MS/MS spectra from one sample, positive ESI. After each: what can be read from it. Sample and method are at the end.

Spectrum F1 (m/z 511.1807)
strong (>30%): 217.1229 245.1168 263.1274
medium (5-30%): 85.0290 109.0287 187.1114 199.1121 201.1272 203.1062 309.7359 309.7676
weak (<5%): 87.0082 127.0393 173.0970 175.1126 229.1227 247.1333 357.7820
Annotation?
C24H31O12+; most likely C24H30O12 as [M+H]+. No structure assigned. (p = 0.80). RT 135 s.
Annotated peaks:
  85.0290 C4H5O2+
  87.0082 C3H3O3+
  109.0287 C6H5O2+
  127.0393 C6H7O3+
  175.1126 C12H15O+
  187.1114 C13H15O+
  199.1121 C14H15O+
  201.1272 C14H17O+
  203.1062 C13H15O2+
  217.1229 C14H17O2+
  229.1227 C15H17O2+
  245.1168 C15H17O3+
  247.1333 C15H19O3+
  263.1274 C15H19O4+

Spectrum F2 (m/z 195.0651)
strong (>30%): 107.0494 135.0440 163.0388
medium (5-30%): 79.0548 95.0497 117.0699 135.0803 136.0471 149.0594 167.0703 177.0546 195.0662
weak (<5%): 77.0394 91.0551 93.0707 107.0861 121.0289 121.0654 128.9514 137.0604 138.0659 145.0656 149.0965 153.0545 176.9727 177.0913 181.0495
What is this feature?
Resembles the [M+H-H2O]+ spectrum of Sinapyl alcohol (COc1cc(C=CCO)cc(OC)c1O, m/z 193.0859); the precursor differs by +O -CH2. Ion formula C10H11O4+. The scaffold is a hypothesis. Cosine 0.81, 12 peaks. RT 88 s.
Annotated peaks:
  79.0548 C6H7+
  91.0551 C7H7+
  93.0707 C7H9+
  95.0497 C6H7O+
  107.0494 C7H7O+
  107.0861 C8H11+
  121.0289 C7H5O2+
  121.0654 C8H9O+
  135.0440 C8H7O2+
  137.0604 C8H9O2+
  149.0594 C9H9O2+
  163.0388 C9H7O3+
  167.0703 C9H11O3+
  195.0662 precursor

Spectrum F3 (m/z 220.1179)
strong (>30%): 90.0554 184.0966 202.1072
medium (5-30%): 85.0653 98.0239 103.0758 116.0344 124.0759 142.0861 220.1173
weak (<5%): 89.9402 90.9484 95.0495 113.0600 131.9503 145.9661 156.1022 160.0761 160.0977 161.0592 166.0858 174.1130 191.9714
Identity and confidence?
Level 2: pantothenic acid | C9H17NO5 | [M+H]+ | CC(C)(CO)C(O)C(=O)NCCC(=O)O Stereochemistry is not determined. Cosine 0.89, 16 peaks. RT 87 s.
Annotated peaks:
  85.0653 C5H9O+
  90.0554 C3H8NO2+
  95.0495 C6H7O+
  98.0239 C4H4NO2+
  103.0758 C5H11O2+ (*C(O)C(C)(C)CO)
  113.0600 C6H9O2+
  116.0344 C4H6NO3+ (*C(=O)NCCC(=O)O)
  124.0759 C7H10NO+
  142.0861 C7H12NO2+
  156.1022 C8H14NO2+
  160.0977 C7H14NO3+ (*CNC(=O)C(O)C(C)(C)CO)
  166.0858 C9H12NO2+
  174.1130 C8H16NO3+
  184.0966 C9H14NO3+
  202.1072 C9H16NO4+
  220.1173 precursor

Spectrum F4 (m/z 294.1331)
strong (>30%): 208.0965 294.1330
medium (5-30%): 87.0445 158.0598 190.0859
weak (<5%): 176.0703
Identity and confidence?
Ion formula C15H20NO5+; adduct and structure open. (p = 0.98). RT 80 s.
Annotated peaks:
  87.0445 C4H7O2+
  158.0598 C10H8NO+
  190.0859 C11H12NO2+
  208.0965 C11H14NO3+
  294.1330 precursor

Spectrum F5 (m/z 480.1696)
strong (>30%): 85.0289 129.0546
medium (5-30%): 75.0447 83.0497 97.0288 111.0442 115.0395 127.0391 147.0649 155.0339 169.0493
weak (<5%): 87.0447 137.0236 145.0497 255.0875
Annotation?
C19H30NO13+; most likely C19H26O13 as [M+NH4]+. No structure assigned. Class: Organooxygen compounds. (p = 1.00). RT 147 s.
Annotated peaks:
  75.0447 C3H7O2+
  83.0497 C5H7O+
  85.0289 C4H5O2+
  87.0447 C4H7O2+
  97.0288 C5H5O2+
  111.0442 C6H7O2+
  115.0395 C5H7O3+
  127.0391 C6H7O3+
  129.0546 C6H9O3+
  137.0236 C7H5O3+
  147.0649 C6H11O4+
  155.0339 C7H7O4+
  169.0493 C8H9O4+

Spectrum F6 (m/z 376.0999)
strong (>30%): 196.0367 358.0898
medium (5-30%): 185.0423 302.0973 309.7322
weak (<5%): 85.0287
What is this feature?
Best ion formula, uncertain: C16H19NNaO8+. (p = 0.60). RT 139 s.
Structure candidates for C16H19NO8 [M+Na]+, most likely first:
  0.16 O=C(O)C(O)c1cn(C2OC(CO)C(O)C(O)C2O)c2ccccc12 (in silico)
  0.84 not listed
Annotated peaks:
  185.0423 C6H10NaO5+
  196.0367 C10H7NNaO2+
  358.0898 C16H17NNaO7+

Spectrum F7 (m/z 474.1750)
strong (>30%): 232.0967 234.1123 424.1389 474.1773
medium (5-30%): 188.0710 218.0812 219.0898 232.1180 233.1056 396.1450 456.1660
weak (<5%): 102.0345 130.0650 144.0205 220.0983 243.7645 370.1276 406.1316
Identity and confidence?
Best ion formula, uncertain: C24H28NO9+. (p = 0.53). RT 149 s.
Annotated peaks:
  102.0345 C7H4N+
  130.0650 C9H8N+
  188.0710 C11H10NO2+
  218.0812 C12H12NO3+
  219.0898 C12H13NO3+•
  232.0967 C13H14NO3+
  232.1180 C10H18NO5+
  233.1056 C13H15NO3+•
  234.1123 C13H16NO3+
  370.1276 C20H20NO6+
  396.1450 C22H22NO6+
  424.1389 C23H22NO7+
  456.1660 C24H26NO8+
  474.1773 precursor

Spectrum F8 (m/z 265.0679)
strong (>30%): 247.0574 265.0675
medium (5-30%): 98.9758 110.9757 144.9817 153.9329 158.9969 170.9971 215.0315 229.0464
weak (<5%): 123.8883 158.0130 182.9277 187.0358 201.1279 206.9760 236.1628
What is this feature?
C11H14NaO6+; most likely C11H14O6 as [M+Na]+. No structure assigned. (p = 0.94). RT 104 s.
Structure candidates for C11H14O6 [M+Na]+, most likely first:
  0.11 COC(=O)C1=COC(O)C2C(C)=CC(O)C12O
  0.06 COC(=O)C1=COC(O)C2C1C=CC2(O)CO
  0.04 COC(=O)C1=COC(O)=C2C(C)(O)CCC12O
  0.04 COC(=O)C1=COC(O)C2C(CO)=CCC12O (in silico)
  0.75 not listed
Annotated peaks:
  247.0574 C11H12NaO5+
  265.0675 precursor

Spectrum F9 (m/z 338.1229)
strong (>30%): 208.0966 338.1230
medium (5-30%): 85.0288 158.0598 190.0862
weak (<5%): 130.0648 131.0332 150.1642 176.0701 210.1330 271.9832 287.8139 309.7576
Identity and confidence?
Ion formula C16H20NO7+; adduct and structure open. (p = 1.00). RT 122 s.
Annotated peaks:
  85.0288 C4H5O2+
  130.0648 C9H8N+
  158.0598 C10H8NO+
  176.0701 C10H10NO2+
  190.0862 C11H12NO2+
  208.0966 C11H14NO3+
  338.1230 precursor

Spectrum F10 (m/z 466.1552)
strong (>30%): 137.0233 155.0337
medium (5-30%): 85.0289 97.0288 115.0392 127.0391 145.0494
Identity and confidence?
Ion formula C18H28NO13+; adduct and structure open. (p = 1.00). RT 139 s.
Annotated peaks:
  85.0289 C4H5O2+
  97.0288 C5H5O2+
  115.0392 C5H7O3+
  127.0391 C6H7O3+
  137.0233 C7H5O3+
  145.0494 C6H9O4+
  155.0337 C7H7O4+

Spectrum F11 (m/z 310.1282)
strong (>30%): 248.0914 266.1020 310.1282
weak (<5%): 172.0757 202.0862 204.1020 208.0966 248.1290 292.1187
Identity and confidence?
Ion formula C15H20NO6+; adduct and structure open. (p = 0.96). RT 138 s.
Structure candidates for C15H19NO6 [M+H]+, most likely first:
  0.09 methyl 2-amino-3,4-bis(1,3-dioxolan-2-yl)-6-methylbenzoate, COC(=O)c1c(C)cc(C2OCCO2)c(C2OCCO2)c1N
  0.03 CCC1(O)c2cc3n(c(=O)c2COC1O)CCC31OCCO1
  0.88 not listed
Annotated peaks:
  204.1020 C12H14NO2+
  248.0914 C13H14NO4+
  266.1020 C13H16NO5+
  292.1187 C15H18NO5+
  310.1282 precursor

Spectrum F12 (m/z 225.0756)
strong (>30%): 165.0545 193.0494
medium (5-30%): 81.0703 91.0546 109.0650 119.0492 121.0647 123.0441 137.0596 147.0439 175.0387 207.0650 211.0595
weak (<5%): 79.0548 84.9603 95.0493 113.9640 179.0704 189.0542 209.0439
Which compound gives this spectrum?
Ion formula C11H13O5+; adduct and structure open. (p = 1.00). RT 101 s.
Annotated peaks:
  81.0703 C6H9+
  91.0546 C7H7+
  109.0650 C7H9O+
  119.0492 C8H7O+
  121.0647 C8H9O+
  123.0441 C7H7O2+
  137.0596 C8H9O2+
  147.0439 C9H7O2+
  165.0545 C9H9O3+
  175.0387 C10H7O3+
  193.0494 C10H9O4+
  207.0650 C11H11O4+
  211.0595 C10H11O5+

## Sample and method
Sample origin: Stachytarpheta cayennensis
MS platform: Q Exactive
This injection: latitude and longitude as deposited: 21.59 N, 157.96 W; method: C18 reverse phase, positive mode, Q Exactive; material: plant; extract: methanol-water (4:1)
Dataset: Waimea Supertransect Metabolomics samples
